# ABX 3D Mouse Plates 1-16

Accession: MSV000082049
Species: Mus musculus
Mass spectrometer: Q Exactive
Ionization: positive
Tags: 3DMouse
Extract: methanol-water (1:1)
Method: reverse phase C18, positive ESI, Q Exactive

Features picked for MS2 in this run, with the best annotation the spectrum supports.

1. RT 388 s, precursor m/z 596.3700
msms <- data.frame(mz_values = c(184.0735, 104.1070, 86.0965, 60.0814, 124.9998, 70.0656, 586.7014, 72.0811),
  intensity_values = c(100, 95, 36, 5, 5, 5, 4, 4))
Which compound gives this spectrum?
Fragments are those of a lysophosphatidylcholine. Mass fits LPC 24:6, C32H54NO7P, as [M+H]+.
Peak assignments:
  60.0814 = C3H10N+
  70.0656 = C4H8N+
  72.0811 = C4H10N+
  86.0965 = C5H12N+
  104.1070 = C5H14NO+
  124.9998 = C2H6O4P+
  184.0735 = C5H15NO4P+

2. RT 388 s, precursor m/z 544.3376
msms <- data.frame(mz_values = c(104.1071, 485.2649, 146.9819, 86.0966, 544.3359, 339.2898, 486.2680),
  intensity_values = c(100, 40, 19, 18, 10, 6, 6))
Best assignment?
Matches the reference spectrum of LPC 18:1: C26H52NO7P, ion [M+Na]+.
Peak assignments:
  86.0966 = C5H12N+
  104.1071 = C5H14NO+
  146.9819 = C2H5NaO4P+
  339.2898 = C21H39O3+
  485.2649 = C23H43NaO7P+ (C3H9N lost)
  544.3359 = C26H52NNaO7P+ (precursor)

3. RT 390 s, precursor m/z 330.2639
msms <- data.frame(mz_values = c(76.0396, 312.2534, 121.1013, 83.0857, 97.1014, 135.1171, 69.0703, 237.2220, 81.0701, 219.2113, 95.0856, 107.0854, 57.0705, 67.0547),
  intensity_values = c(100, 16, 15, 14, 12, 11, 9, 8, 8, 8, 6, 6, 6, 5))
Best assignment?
[M+H]+, C18H35NO4, C(CCCCC)CCCCCCCC(O)CC(=O)NCC(=O)O, 3-hydroxyhexadecanoyl glycine [level 2] Chain, branch and double-bond positions are not determined.
Peak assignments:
  57.0705 = C4H9+
  67.0547 = C5H7+
  69.0703 = C5H9+
  76.0396 = C2H6NO2+
  81.0701 = C6H9+
  83.0857 = C6H11+
  95.0856 = C7H11+
  97.1014 = C7H13+
  107.0854 = C8H11+
  121.1013 = C9H13+
  135.1171 = C10H15+
  219.2113 = C16H27+
  237.2220 = C16H29O+ (C2H7NO3 lost)
  312.2534 = C18H34NO3+ (H2O lost)

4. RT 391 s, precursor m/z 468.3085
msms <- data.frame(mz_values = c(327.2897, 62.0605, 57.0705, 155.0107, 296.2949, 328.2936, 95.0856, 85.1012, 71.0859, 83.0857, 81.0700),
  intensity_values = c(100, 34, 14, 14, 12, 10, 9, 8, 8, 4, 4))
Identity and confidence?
Level 3: LPE 17:0 | C22H46NO7P | [M+H]+. The spectrum gives chain length, not branching or attachment site.
Peak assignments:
  57.0705 = C4H9+
  62.0605 = C2H8NO+
  71.0859 = C5H11+
  81.0700 = C6H9+
  83.0857 = C6H11+
  85.1012 = C6H13+
  95.0856 = C7H11+
  155.0107 = C3H8O5P+
  296.2949 = C19H38NO+
  327.2897 = C20H39O3+

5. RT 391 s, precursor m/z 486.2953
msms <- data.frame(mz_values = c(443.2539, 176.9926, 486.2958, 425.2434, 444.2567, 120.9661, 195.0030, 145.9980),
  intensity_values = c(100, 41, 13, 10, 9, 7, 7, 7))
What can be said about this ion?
[M+Na]+ of LPE O-18:2, C23H46NO6P. Confidence 0.90.
Peak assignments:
  145.9980 = C2H6NNaO3P+
  176.9926 = C3H7NaO5P+
  195.0030 = C3H9NaO6P+
  425.2434 = C21H39NaO5P+ (C2H7NO lost)
  443.2539 = C21H41NaO6P+ (C2H5N lost)
  486.2958 = C23H46NNaO6P+ (precursor)

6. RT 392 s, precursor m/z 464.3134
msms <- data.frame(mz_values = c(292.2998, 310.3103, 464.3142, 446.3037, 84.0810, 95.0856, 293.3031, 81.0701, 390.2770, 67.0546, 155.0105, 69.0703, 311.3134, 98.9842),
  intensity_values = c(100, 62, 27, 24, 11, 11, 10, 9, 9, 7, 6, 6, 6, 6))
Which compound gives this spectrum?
Ion C23H47NO6P+, likely [M+H]+ of C23H46NO6P; structure open. Confidence 0.98.
Ranked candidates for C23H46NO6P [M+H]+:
  CCCCCC=CCC=CCCCCCCCCNCCOP(=O)(O)OCC(O)CO (in silico) 0.13
  something else 0.87
Peak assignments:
  67.0546 = C5H7+
  69.0703 = C5H9+
  81.0701 = C6H9+
  84.0810 = C5H10N+
  95.0856 = C7H11+
  98.9842 = H4O4P+
  155.0105 = C3H8O5P+
  292.2998 = C20H38N+
  310.3103 = C20H40NO+
  390.2770 = C20H41NO4P+ (C3H6O2 lost)
  446.3037 = C23H45NO5P+ (H2O lost)
  464.3142 = C23H47NO6P+ (precursor)

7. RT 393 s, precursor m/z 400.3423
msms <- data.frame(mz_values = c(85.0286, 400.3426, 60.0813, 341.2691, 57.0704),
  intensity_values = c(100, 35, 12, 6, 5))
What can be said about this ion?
The ion is C23H46NO4+. Confidence 1.00.
Peak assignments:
  57.0704 = C4H9+
  60.0813 = C3H10N+
  85.0286 = C4H5O2+
  341.2691 = C20H37O4+ (C3H9N lost)
  400.3426 = C23H46NO4+ (precursor)

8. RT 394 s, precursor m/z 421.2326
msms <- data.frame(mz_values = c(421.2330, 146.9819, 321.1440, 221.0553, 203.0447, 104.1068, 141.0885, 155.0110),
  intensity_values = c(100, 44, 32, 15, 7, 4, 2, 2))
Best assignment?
Ion C18H39NaO7P+, likely [M+Na]+ of C18H39O7P; structure open. Confidence 0.99.
Ranked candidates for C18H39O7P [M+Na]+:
  Tri(butoxyethyl)phosphate, CCCCOCCOP(=O)(OCCOCCCC)OCCOCCCC 0.17
  something else 0.83
Peak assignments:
  141.0885 = C6H14NaO2+
  146.9819 = C2H5NaO4P+
  203.0447 = C6H13NaO4P+
  221.0553 = C6H15NaO5P+
  321.1440 = C12H27NaO6P+
  421.2330 = C18H39NaO7P+ (precursor)

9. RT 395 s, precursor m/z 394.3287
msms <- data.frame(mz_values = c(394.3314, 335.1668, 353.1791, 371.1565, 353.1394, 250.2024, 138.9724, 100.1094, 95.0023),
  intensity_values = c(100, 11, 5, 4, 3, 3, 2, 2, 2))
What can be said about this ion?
No annotation.

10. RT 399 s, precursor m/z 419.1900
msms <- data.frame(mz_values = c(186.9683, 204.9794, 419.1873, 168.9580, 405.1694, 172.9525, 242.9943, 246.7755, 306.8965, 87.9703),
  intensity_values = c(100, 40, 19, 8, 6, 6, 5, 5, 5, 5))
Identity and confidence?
Not annotated.

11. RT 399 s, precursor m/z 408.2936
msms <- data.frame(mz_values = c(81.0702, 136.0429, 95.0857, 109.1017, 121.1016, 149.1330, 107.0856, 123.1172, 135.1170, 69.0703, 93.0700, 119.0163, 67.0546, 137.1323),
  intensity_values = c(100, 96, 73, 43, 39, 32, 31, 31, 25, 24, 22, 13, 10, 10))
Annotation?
Ion C24H42NO2S+, likely [M+H]+ of C24H41NO2S; structure open. Confidence 0.98.
Ranked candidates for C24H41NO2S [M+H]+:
  COC(=O)C(N)CSCC=C(C)CCC=C(C)CCC=C(C)CCC=C(C)C 0.37
  COC(=O)C(CS)NCC=C(C)CCC=C(C)CCC=C(C)CCC=C(C)C 0.04
  COC(=O)C(N)CSC(C=C(C)CCC=C(C)C)CC=C(C)CCC=C(C)C 0.03
  something else 0.56
Peak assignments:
  67.0546 = C5H7+
  69.0703 = C5H9+
  81.0702 = C6H9+
  93.0700 = C7H9+
  95.0857 = C7H11+
  107.0856 = C8H11+
  109.1017 = C8H13+
  119.0163 = C4H7O2S+
  121.1016 = C9H13+
  123.1172 = C9H15+
  135.1170 = C10H15+
  136.0429 = C4H10NO2S+
  137.1323 = C10H17+
  149.1330 = C11H17+

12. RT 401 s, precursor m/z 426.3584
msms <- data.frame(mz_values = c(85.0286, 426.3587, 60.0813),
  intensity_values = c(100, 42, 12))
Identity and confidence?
The ion is C25H48NO4+. Confidence 1.00.
Peak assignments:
  60.0813 = C3H10N+
  85.0286 = C4H5O2+
  426.3587 = C25H48NO4+ (precursor)
